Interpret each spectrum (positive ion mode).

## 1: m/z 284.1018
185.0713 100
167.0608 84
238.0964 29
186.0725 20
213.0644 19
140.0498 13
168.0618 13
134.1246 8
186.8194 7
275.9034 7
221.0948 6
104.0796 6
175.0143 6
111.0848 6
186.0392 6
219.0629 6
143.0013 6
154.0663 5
Likely formula C15H13N3O3 ([M+H]+, ion C15H14N3O3+). Confidence 0.94. Eluted at 6.0 min.
Peak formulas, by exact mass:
- 140.0498 = C10H6N+
- 154.0663 = C11H8N+
- 167.0608 = C11H7N2+
- 185.0713 = C11H9N2O+ (loss of C4H5NO2)
- 213.0644 = C12H9N2O2+ (loss of C3H5NO)
- 238.0964 = C14H12N3O+ (loss of CH2O2)
Chance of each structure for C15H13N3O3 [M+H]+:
- 2-(9H-pyrido[3,4-b]indole-3-carbonylamino)propanoic acid, CC(NC(=O)c1cc2c(cn1)[nH]c1ccccc12)C(=O)O: 0.51
- CC(NC(=O)c1nccc2c1[nH]c1ccccc12)C(=O)O (in silico): 0.08
- none of these: 0.41

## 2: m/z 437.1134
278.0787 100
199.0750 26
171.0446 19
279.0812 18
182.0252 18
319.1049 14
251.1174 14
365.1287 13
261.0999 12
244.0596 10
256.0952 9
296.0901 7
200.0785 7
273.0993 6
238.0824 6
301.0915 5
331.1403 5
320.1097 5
The ion is C21H22N2NaO5S+. Confidence 1.00. Eluted at 6.3 min.
Peak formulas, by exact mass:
- 261.0999 = C15H14N2NaO+
- 273.0993 = C16H14N2NaO+
- 278.0787 = C15H13NNaO3+
- 319.1049 = C17H16N2NaO3+
- 365.1287 = C19H22N2NaO2S+ (loss of C2O3)

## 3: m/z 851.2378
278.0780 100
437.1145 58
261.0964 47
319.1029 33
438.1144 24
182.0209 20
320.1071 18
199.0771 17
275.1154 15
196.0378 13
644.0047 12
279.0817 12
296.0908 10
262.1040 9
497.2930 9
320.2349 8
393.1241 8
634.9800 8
The ion is C42H44N4NaO10S2+. Likely class: Carboxylic acids and derivatives. Confidence 1.00. Eluted at 6.3 min.

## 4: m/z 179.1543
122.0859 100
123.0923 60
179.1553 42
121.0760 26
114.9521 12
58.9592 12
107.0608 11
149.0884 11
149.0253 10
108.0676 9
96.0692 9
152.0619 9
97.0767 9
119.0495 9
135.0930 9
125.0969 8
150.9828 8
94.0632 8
Likely formula C11H18N2 ([M+H]+, ion C11H19N2+). Likely class: Diazines. Confidence 0.92. Eluted at 6.4 min.
Peak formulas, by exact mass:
- 97.0767 = C5H9N2+ (loss of C6H10)
- 107.0608 = C6H7N2+ (loss of C5H12)
- 121.0760 = C7H9N2+ (loss of C4H10)
- 123.0923 = C7H11N2+ (loss of C4H8)
- 135.0930 = C8H11N2+ (loss of C3H8)
- 179.1553 = C11H19N2+ precursor
Chance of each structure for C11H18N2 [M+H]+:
- Cc1cnc(C)c(CCC(C)C)n1: 0.48
- 3,5-dimethyl-2-(3-methylbutyl)pyrazine, Cc1cnc(CCC(C)C)c(C)n1: 0.12
- 5-Isopentyl-2,3-dimethylpyrazine, Cc1ncc(CCC(C)C)nc1C: 0.04
- none of these: 0.36

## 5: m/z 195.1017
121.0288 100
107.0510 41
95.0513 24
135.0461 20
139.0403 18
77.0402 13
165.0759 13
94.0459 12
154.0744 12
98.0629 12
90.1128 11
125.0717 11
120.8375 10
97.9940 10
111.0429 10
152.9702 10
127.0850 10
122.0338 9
The ion is C11H15O3+. Confidence 0.95. Eluted at 7.0 min.
Peak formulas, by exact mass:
- 77.0402 = C6H5+
- 95.0513 = C6H7O+
- 107.0510 = C7H7O+ (loss of C4H8O2)
- 111.0429 = C6H7O2+ (loss of C5H8O)
- 121.0288 = C7H5O2+ (loss of C4H10O)
- 135.0461 = C8H7O2+ (loss of C3H8O)
- 139.0403 = C7H7O3+ (loss of C4H8)
Chance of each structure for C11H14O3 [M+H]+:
- Butyl paraben, CCCCOC(=O)c1ccc(O)cc1: 0.26
- Isobutyl 4-hydroxybenzoate, CC(C)COC(=O)c1ccc(O)cc1: 0.07
- none of these: 0.67

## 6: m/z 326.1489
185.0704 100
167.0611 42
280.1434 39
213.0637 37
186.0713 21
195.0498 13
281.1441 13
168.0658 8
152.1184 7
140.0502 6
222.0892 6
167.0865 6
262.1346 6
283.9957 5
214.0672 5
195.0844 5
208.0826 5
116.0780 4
Likely formula C18H19N3O3 ([M+H]+, ion C18H20N3O3+). Confidence 0.95. Eluted at 7.1 min.
Peak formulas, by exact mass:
- 140.0502 = C10H6N+
- 152.1184 = C8H14N3+
- 167.0611 = C11H7N2+
- 167.0865 = C13H11+
- 185.0704 = C11H9N2O+
- 222.0892 = C10H12N3O3+
- 262.1346 = C17H16N3+ (loss of CH2O2 + H2O)
- 280.1434 = C17H18N3O+ (loss of CH2O2)
Chance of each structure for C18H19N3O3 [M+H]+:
- CC(C)CC(NC(=O)c1cc2c(cn1)[nH]c1ccccc12)C(=O)O: 0.51
- CCC(C)C(NC(=O)c1cc2c(cn1)[nH]c1ccccc12)C(=O)O: 0.07
- none of these: 0.42

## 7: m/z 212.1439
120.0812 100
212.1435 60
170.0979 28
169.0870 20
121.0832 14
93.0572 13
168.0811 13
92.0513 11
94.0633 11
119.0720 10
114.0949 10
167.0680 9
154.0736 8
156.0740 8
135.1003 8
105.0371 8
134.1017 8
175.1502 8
Likely formula C15H17N ([M+H]+, ion C15H18N+). Likely class: Benzene and substituted derivatives. Confidence 0.92. Eluted at 7.8 min.
Peak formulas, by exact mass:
- 92.0513 = C6H6N+
- 120.0812 = C8H10N+ (loss of C7H8)
- 168.0811 = C12H10N+ (loss of C3H8)
- 170.0979 = C12H12N+ (loss of C3H6)
- 212.1435 = C15H18N+ precursor
Chance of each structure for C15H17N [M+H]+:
- N-phenyl-4-propan-2-ylaniline, CC(C)c1ccc(Nc2ccccc2)cc1: 0.31
- N-phenyl-3-propan-2-ylaniline, CC(C)c1cccc(Nc2ccccc2)c1: 0.09
- none of these: 0.60

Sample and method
Mass spectrometer: maxis
Preparation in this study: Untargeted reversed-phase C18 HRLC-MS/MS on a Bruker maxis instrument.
Sample: run type: medium control; medium: CA-MHB
Project: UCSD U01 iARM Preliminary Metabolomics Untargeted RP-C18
